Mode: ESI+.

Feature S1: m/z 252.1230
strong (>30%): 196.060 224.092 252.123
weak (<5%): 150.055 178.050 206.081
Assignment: Ion formula C13H18NO4+; adduct and structure open. Likely class: Pyridines and derivatives. Observed at 547 s.
Fragment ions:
  252.123 C13H18NO4+ precursor
  224.092 C11H14NO4+ (loss of C2H4)
  196.060 C9H10NO4+ (loss of C4H8)

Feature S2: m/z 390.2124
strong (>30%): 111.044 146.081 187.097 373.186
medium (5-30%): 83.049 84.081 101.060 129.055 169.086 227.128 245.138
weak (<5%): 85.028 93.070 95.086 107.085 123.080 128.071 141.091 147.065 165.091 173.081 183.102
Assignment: Ion formula C18H32NO8+; adduct and structure open. Observed at 548 s.
Fragment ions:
  373.186 C18H29O8+ (loss of NH3)
  245.138 C12H21O5+
  227.128 C12H19O4+
  187.097 C9H15O4+
  169.086 C9H13O3+
  129.055 C6H9O3+
  111.044 C6H7O2+
  101.060 C5H9O2+
  83.049 C5H7O+

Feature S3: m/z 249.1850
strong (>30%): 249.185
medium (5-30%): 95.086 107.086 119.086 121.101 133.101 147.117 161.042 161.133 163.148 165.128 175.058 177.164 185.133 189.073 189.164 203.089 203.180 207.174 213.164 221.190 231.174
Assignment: Ion formula C16H25O2+; adduct and structure open. Observed at 549 s.
Fragment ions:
  249.185 C16H25O2+ precursor
  231.174 C16H23O+ (loss of H2O)
  221.190 C15H25O+ (loss of CO)
  213.164 C16H21+ (loss of 2 H2O)
  207.174 C14H23O+ (loss of C2H2O)
  203.180 C15H23+ (loss of CH2O2)
  189.164 C14H21+ (loss of C2H4O2)
  185.133 C14H17+ (loss of C2H8O2)
  177.164 C13H21+ (loss of C3H4O2)
  165.128 C11H17O+ (loss of C5H8O)
  163.148 C12H19+ (loss of C4H6O2)
  161.133 C12H17+ (loss of C4H8O2)
  147.117 C11H15+
  133.101 C10H13+
  121.101 C9H13+
  119.086 C9H11+
  107.086 C8H11+
  95.086 C7H11+

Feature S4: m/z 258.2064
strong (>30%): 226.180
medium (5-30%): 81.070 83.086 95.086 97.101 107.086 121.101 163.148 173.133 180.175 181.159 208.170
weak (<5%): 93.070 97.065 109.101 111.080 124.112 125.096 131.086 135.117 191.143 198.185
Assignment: Ion formula C14H28NO3+; adduct and structure open. Likely class: Fatty Acyls. Observed at 549 s.
Fragment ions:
  226.180 C13H24NO2+ (loss of CH4O)
  208.170 C13H22NO+ (loss of CH6O2)
  198.185 C12H24NO+ (loss of C2H4O2)
  181.159 C12H21O+ (loss of C2H7NO2)
  180.175 C12H22N+ (loss of C2H6O3)
  173.133 C13H17+ (loss of CH11NO3)
  163.148 C12H19+ (loss of C2H9NO3)
  121.101 C9H13+
  107.086 C8H11+
  97.101 C7H13+
  95.086 C7H11+
  93.070 C7H9+
  83.086 C6H11+
  81.070 C6H9+

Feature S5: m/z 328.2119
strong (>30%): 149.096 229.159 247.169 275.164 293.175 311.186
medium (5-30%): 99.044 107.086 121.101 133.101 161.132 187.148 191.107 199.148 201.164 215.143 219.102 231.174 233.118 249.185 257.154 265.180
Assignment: Likely formula C17H26O5 ([M+NH4]+, ion C17H30NO5+). Observed at 550 s.
Fragment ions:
  311.186 C17H27O5+ (loss of NH3)
  293.175 C17H25O4+ (loss of H2O + NH3)
  275.164 C17H23O3+ (loss of 2 H2O + NH3)
  265.180 C16H25O3+ (loss of CH5NO2)
  257.154 C17H21O2+ (loss of H9NO3)
  249.185 C16H25O2+ (loss of CH5NO3)
  247.169 C16H23O2+ (loss of CH7NO3)
  233.118 C14H17O3+ (loss of C3H13NO2)
  231.174 C16H23O+ (loss of CH7NO4)
  229.159 C16H21O+ (loss of CH9NO4)
  215.143 C15H19O+
  201.164 C15H21+
  199.148 C15H19+
  187.148 C14H19+
  161.132 C12H17+
  149.096 C10H13O+
  133.101 C10H13+
  121.101 C9H13+
  107.086 C8H11+
  99.044 C5H7O2+

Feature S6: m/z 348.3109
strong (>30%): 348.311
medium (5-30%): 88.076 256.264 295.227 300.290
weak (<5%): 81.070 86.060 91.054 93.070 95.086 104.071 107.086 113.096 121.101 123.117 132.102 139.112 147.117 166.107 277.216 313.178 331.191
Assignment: Ion formula C19H42NO4+; adduct and structure open. Likely class: Organonitrogen compounds. Observed at 550 s.
Fragment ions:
  348.311 C19H42NO4+ precursor
  300.290 C18H38NO2+ (loss of CH4O2)
  256.264 C16H34NO+ (loss of C3H8O3)
  166.107 C6H16NO4+
  147.117 C11H15+
  139.112 C9H15O+
  132.102 C6H14NO2+
  123.117 C9H15+
  121.101 C9H13+
  113.096 C7H13O+
  107.086 C8H11+
  104.071 C4H10NO2+
  95.086 C7H11+
  93.070 C7H9+
  91.054 C7H7+
  88.076 C4H10NO+
  86.060 C4H8NO+
  81.070 C6H9+

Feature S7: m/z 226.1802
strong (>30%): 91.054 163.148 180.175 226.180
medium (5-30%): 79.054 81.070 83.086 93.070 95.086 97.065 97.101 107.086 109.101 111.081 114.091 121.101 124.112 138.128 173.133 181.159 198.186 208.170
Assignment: Level 3: related to the [M+H-H2O]+ ion of Brassylic acid, O=C(O)CCCCCCCCCCCC(=O)O, with +HN -O (-0.9840 Da). 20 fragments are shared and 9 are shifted. That gives C13H24NO2+. Likely change: O replaced by NH (such as acid to amide). The formula is firmer than the structure. Possibly an in-source product of S4. Observed at 551 s.
Fragment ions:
  226.180 C13H24NO2+ precursor
  208.170 C13H22NO+ (loss of H2O)
  181.159 C12H21O+ (loss of CH3NO)
  180.175 C12H22N+ (loss of CH2O2)
  173.133 C13H17+ (loss of 2 H2O + NH3)
  163.148 C12H19+ (loss of CH5NO2)
  138.128 C9H16N+ (loss of C4H8O2)
  124.112 C8H14N+
  121.101 C9H13+
  114.091 C6H12NO+
  111.081 C7H11O+
  109.101 C8H13+
  107.086 C8H11+
  97.101 C7H13+
  97.065 C6H9O+
  95.086 C7H11+
  93.070 C7H9+
  91.054 C7H7+
  83.086 C6H11+
  81.070 C6H9+
  79.054 C6H7+

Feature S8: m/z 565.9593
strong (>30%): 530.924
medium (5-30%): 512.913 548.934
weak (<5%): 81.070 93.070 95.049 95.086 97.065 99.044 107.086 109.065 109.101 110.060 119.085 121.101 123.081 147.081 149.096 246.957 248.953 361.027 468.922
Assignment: Not annotated. Observed at 552 s.

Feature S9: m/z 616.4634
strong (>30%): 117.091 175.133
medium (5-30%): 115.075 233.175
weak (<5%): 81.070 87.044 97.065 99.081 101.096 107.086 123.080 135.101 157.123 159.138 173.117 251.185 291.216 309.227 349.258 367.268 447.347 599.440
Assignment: [M+NH4]+ of C30H62O11: PPG (10), CC(O)COC(C)COC(C)COC(C)COC(C)COC(C)COC(C)COC(C)COC(C)COC(C)CO, or an isomer much like it. Likely class: Organooxygen compounds. Observed at 553 s.
Fragment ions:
  233.175 C12H25O4+
  175.133 C9H19O3+
  117.091 C6H13O2+
  115.075 C6H11O2+
  99.081 C6H11O+
Ranked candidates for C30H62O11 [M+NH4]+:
  PPG (10), CC(O)COC(C)COC(C)COC(C)COC(C)COC(C)COC(C)COC(C)COC(C)COC(C)CO, p=48%
  CC(O)COC(C)COC(C)COC(C)COC(C)COCC(C)OCC(C)OCC(C)OCC(C)OCC(C)O, p=10%
  none of these, p=42%

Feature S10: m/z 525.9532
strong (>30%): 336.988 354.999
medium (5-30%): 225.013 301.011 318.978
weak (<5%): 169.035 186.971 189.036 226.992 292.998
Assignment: No annotation. Observed at 553 s.

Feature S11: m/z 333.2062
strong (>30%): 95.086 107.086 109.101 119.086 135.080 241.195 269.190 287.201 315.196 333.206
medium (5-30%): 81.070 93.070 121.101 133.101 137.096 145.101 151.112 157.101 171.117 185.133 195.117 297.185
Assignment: Ion formula C20H29O4+; adduct and structure open. Observed at 554 s.
Fragment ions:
  333.206 C20H29O4+ precursor
  315.196 C20H27O3+ (loss of H2O)
  297.185 C20H25O2+ (loss of 2 H2O)
  287.201 C19H27O2+ (loss of CH2O2)
  269.190 C19H25O+ (loss of CH2O2 + H2O)
  241.195 C18H25+ (loss of C2H4O4)
  185.133 C14H17+
  171.117 C13H15+
  157.101 C12H13+
  151.112 C10H15O+
  145.101 C11H13+
  137.096 C9H13O+
  135.080 C9H11O+
  133.101 C10H13+
  121.101 C9H13+
  119.086 C9H11+
  109.101 C8H13+
  107.086 C8H11+
  95.086 C7H11+
  93.070 C7H9+
  81.070 C6H9+

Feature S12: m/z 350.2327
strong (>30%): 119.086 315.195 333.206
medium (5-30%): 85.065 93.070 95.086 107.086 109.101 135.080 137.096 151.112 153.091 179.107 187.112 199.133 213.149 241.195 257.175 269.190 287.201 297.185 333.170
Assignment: Likely formula C20H28O4 ([M+NH4]+, ion C20H32NO4+). Observed at 554 s.
Fragment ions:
  333.206 C20H29O4+ (loss of NH3)
  315.195 C20H27O3+ (loss of H2O + NH3)
  297.185 C20H25O2+ (loss of 2 H2O + NH3)
  287.201 C19H27O2+ (loss of CH5NO2)
  269.190 C19H25O+ (loss of CH7NO3)
  257.175 C14H25O4+ (loss of C6H7N)
  241.195 C18H25+
  213.149 C12H21O3+
  199.133 C11H19O3+
  187.112 C13H15O+
  179.107 C11H15O2+
  153.091 C9H13O2+
  151.112 C10H15O+
  137.096 C9H13O+
  135.080 C9H11O+
  119.086 C9H11+
  109.101 C8H13+
  107.086 C8H11+
  95.086 C7H11+
  93.070 C7H9+
  85.065 C5H9O+

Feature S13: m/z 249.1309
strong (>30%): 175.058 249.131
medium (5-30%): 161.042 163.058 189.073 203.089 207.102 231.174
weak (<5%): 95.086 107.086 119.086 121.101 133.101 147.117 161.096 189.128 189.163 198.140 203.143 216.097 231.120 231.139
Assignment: Ion formula C15H21OS+; adduct and structure open. Observed at 557 s.
Fragment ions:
  249.131 C15H21OS+ precursor
  231.120 C15H19S+ (loss of H2O)
  203.143 C14H19O+ (loss of CH2S)
  203.089 C13H15S+ (loss of C2H6O)
  189.163 C14H21+ (loss of COS)
  189.128 C13H17O+ (loss of C2H4S)
  189.073 C12H13S+ (loss of C3H8O)
  175.058 C11H11S+ (loss of C4H10O)
  163.058 C10H11S+ (loss of C5H10O)
  161.096 C11H13O+ (loss of C4H8S)
  161.042 C10H9S+ (loss of C5H12O)
  147.117 C11H15+
  133.101 C10H13+
  121.101 C9H13+
  119.086 C9H11+
  107.086 C8H11+
  95.086 C7H11+

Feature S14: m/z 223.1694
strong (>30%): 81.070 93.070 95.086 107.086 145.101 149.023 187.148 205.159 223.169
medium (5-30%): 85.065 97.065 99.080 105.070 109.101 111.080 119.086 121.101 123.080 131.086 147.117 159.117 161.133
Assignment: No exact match. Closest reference: 5-hydroxyculmorin, CC1(C)C(O)CCC2(C)C3C(O)CC2(C)C(O)C31 ([M+H-H2O]+ 237.1849), shifted by -14.0157 (-CH2). 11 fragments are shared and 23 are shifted. That gives C14H23O2+. Treat the relationship as a lead only. Observed at 557 s.
Fragment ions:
  223.169 C14H23O2+ precursor
  205.159 C14H21O+ (loss of H2O)
  187.148 C14H19+ (loss of 2 H2O)
  161.133 C12H17+ (loss of C2H6O2)
  159.117 C12H15+ (loss of C2H8O2)
  147.117 C11H15+ (loss of C3H8O2)
  145.101 C11H13+ (loss of C3H10O2)
  123.080 C8H11O+
  121.101 C9H13+
  119.086 C9H11+
  111.080 C7H11O+
  109.101 C8H13+
  107.086 C8H11+
  105.070 C8H9+
  99.080 C6H11O+
  97.065 C6H9O+
  95.086 C7H11+
  93.070 C7H9+
  85.065 C5H9O+
  81.070 C6H9+

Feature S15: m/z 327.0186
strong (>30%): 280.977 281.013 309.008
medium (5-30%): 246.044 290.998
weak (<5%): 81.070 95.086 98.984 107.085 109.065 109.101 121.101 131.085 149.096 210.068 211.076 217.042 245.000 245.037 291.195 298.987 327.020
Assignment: Likely formula C15H12Cl2O4 ([M+H]+, ion C15H13Cl2O4+). Likely class: Benzene and substituted derivatives. Observed at 557 s.
Fragment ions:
  327.020 C15H13Cl2O4+ precursor
  309.008 C15H11Cl2O3+ (loss of H2O)
  290.998 C15H9Cl2O2+ (loss of 2 H2O)
  281.013 C14H11Cl2O2+ (loss of CH2O2)
  280.977 C13H7Cl2O3+ (loss of C2H6O)
  211.076 C14H11O2+

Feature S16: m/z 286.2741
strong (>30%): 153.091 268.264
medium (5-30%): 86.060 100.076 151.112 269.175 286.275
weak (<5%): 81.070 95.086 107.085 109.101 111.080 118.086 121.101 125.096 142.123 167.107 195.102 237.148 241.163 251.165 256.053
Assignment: Likely formula C17H35NO2 ([M+H]+, ion C17H36NO2+). Observed at 557 s.
Fragment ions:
  286.275 C17H36NO2+ precursor
  268.264 C17H34NO+ (loss of H2O)
  151.112 C10H15O+
  142.123 C8H16NO+
  125.096 C8H13O+
  100.076 C5H10NO+
  86.060 C4H8NO+

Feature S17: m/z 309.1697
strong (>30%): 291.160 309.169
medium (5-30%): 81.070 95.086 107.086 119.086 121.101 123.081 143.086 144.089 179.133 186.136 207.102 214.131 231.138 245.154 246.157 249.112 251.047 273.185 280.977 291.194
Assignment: Ion formula C17H25O5+; adduct and structure open. Observed at 558 s.
Fragment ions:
  309.169 C17H25O5+ precursor
  291.160 C17H23O4+ (loss of H2O)
  249.112 C14H17O4+ (loss of C3H8O)
  245.154 C16H21O2+ (loss of CH2O2 + H2O)
  231.138 C15H19O2+ (loss of C2H6O3)
  207.102 C12H15O3+
  143.086 C11H11+
  123.081 C8H11O+
  121.101 C9H13+
  119.086 C9H11+
  107.086 C8H11+
  95.086 C7H11+
  81.070 C6H9+

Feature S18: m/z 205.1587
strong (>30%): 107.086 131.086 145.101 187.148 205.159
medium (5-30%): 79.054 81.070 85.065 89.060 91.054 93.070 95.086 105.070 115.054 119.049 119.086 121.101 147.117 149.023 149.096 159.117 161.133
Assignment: Ion formula C14H21O+; adduct and structure open. Observed at 560 s.
Fragment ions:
  205.159 C14H21O+ precursor
  187.148 C14H19+ (loss of H2O)
  161.133 C12H17+ (loss of C2H4O)
  159.117 C12H15+ (loss of C2H6O)
  149.096 C10H13O+ (loss of C4H8)
  147.117 C11H15+ (loss of C3H6O)
  145.101 C11H13+ (loss of C3H8O)
  131.086 C10H11+ (loss of C4H10O)
  121.101 C9H13+ (loss of C5H8O)
  119.086 C9H11+ (loss of C5H10O)
  119.049 C8H7O+ (loss of C6H14)
  107.086 C8H11+ (loss of C6H10O)
  105.070 C8H9+
  95.086 C7H11+
  93.070 C7H9+
  91.054 C7H7+
  85.065 C5H9O+
  81.070 C6H9+
  79.054 C6H7+

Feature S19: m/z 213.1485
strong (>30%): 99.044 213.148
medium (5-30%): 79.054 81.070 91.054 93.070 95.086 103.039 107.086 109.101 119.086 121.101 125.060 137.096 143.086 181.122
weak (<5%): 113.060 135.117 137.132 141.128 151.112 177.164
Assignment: Ion formula C12H21O3+; adduct and structure open. Observed at 561 s.
Fragment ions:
  213.148 C12H21O3+ precursor
  181.122 C11H17O2+ (loss of CH4O)
  151.112 C10H15O+ (loss of C2H6O2)
  143.086 C11H11+ (loss of CH10O3)
  137.096 C9H13O+ (loss of C3H8O2)
  135.117 C10H15+ (loss of C2H6O3)
  125.060 C7H9O2+ (loss of C5H12O)
  121.101 C9H13+ (loss of C3H8O3)
  119.086 C9H11+ (loss of C3H10O3)
  109.101 C8H13+
  107.086 C8H11+
  103.039 C4H7O3+
  99.044 C5H7O2+
  95.086 C7H11+
  93.070 C7H9+
  91.054 C7H7+
  81.070 C6H9+
  79.054 C6H7+

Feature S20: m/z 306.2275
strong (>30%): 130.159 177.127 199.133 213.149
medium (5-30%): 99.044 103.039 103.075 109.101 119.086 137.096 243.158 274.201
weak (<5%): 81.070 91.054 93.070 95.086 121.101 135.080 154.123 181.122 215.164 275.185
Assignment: Ion formula C15H32NO5+; adduct and structure open. This ion alone may not settle the call. Observed at 562 s.
Fragment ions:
  274.201 C14H28NO4+ (loss of CH4O)
  243.158 C13H23O4+ (loss of C2H9NO)
  213.149 C12H21O3+ (loss of C3H11NO2)
  177.127 C12H17O+
  137.096 C9H13O+
  119.086 C9H11+
  109.101 C8H13+
  103.075 C5H11O2+
  103.039 C4H7O3+
  99.044 C5H7O2+
  95.086 C7H11+

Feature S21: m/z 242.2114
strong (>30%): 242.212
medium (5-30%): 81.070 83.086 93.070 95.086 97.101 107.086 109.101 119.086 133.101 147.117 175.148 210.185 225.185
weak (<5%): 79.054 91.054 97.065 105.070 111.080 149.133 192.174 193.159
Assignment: Ion formula C14H28NO2+; adduct and structure open. Observed at 564 s.
Fragment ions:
  242.212 C14H28NO2+ precursor
  225.185 C14H25O2+ (loss of NH3)
  210.185 C13H24NO+ (loss of CH4O)
  193.159 C13H21O+ (loss of CH7NO)
  175.148 C13H19+ (loss of CH9NO2)
  149.133 C11H17+ (loss of C3H11NO2)
  147.117 C11H15+ (loss of C3H13NO2)
  133.101 C10H13+
  119.086 C9H11+
  111.080 C7H11O+
  109.101 C8H13+
  107.086 C8H11+
  105.070 C8H9+
  97.101 C7H13+
  97.065 C6H9O+
  95.086 C7H11+
  93.070 C7H9+
  91.054 C7H7+
  83.086 C6H11+
  81.070 C6H9+
  79.054 C6H7+

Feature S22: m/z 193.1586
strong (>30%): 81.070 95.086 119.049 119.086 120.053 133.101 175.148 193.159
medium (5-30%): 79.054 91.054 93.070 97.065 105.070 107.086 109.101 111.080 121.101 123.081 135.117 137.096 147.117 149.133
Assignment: Ion formula C13H21O+; adduct and structure open. May be an in-source fragment. Observed at 566 s.
Fragment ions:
  193.159 C13H21O+ precursor
  175.148 C13H19+ (loss of H2O)
  149.133 C11H17+ (loss of C2H4O)
  147.117 C11H15+ (loss of C2H6O)
  137.096 C9H13O+ (loss of C4H8)
  135.117 C10H15+ (loss of C3H6O)
  133.101 C10H13+ (loss of C3H8O)
  123.081 C8H11O+ (loss of C5H10)
  121.101 C9H13+ (loss of C4H8O)
  119.086 C9H11+ (loss of C4H10O)
  111.080 C7H11O+ (loss of C6H10)
  109.101 C8H13+ (loss of C5H8O)
  107.086 C8H11+ (loss of C5H10O)
  105.070 C8H9+ (loss of C5H12O)
  97.065 C6H9O+ (loss of C7H12)
  95.086 C7H11+ (loss of C6H10O)
  93.070 C7H9+
  91.054 C7H7+
  81.070 C6H9+
  79.054 C6H7+

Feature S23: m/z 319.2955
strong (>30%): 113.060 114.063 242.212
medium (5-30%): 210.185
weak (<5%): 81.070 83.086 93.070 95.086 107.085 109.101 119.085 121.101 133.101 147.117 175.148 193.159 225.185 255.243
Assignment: Ion formula C17H39N2O3+; adduct and structure open. This ion alone may not settle the call. Observed at 567 s.
Fragment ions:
  255.243 C15H31N2O+ (loss of C2H8O2)
  242.212 C14H28NO2+ (loss of C3H11NO)
  113.060 C6H9O2+

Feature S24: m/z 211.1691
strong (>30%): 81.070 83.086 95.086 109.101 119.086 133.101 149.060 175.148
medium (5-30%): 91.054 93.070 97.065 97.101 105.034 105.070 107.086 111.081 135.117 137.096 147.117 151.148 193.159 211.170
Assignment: Ion formula C13H23O2+; adduct and structure open. Observed at 567 s.
Fragment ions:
  211.170 C13H23O2+ precursor
  193.159 C13H21O+ (loss of H2O)
  175.148 C13H19+ (loss of 2 H2O)
  151.148 C11H19+ (loss of C2H4O2)
  147.117 C11H15+ (loss of C2H8O2)
  137.096 C9H13O+ (loss of C4H10O)
  135.117 C10H15+ (loss of C3H8O2)
  133.101 C10H13+ (loss of C3H10O2)
  111.081 C7H11O+
  109.101 C8H13+
  107.086 C8H11+
  105.070 C8H9+
  97.101 C7H13+
  97.065 C6H9O+
  95.086 C7H11+
  93.070 C7H9+
  91.054 C7H7+
  83.086 C6H11+
  81.070 C6H9+

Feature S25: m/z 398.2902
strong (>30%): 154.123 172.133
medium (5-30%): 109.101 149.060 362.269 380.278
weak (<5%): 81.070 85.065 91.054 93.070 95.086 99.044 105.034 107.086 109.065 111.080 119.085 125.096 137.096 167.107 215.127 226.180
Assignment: Likely formula C22H39NO5 ([M+H]+, ion C22H40NO5+). Likely class: Fatty Acyls. Observed at 568 s.
Fragment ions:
  362.269 C22H36NO3+ (loss of 2 H2O)
  215.127 C11H19O4+
  172.133 C9H18NO2+
  154.123 C9H16NO+
  149.060 C9H9O2+
  109.101 C8H13+
  107.086 C8H11+
  105.034 C7H5O+
Ranked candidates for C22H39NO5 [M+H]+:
  O=C(O)CCCCCCCCCCCC(=O)NCC1(CC(=O)O)CCCCC1 (in silico), p=10%
  none of these, p=90%

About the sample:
Source given for the study: environmental samples
Acquired on: Q Exactive
Preparation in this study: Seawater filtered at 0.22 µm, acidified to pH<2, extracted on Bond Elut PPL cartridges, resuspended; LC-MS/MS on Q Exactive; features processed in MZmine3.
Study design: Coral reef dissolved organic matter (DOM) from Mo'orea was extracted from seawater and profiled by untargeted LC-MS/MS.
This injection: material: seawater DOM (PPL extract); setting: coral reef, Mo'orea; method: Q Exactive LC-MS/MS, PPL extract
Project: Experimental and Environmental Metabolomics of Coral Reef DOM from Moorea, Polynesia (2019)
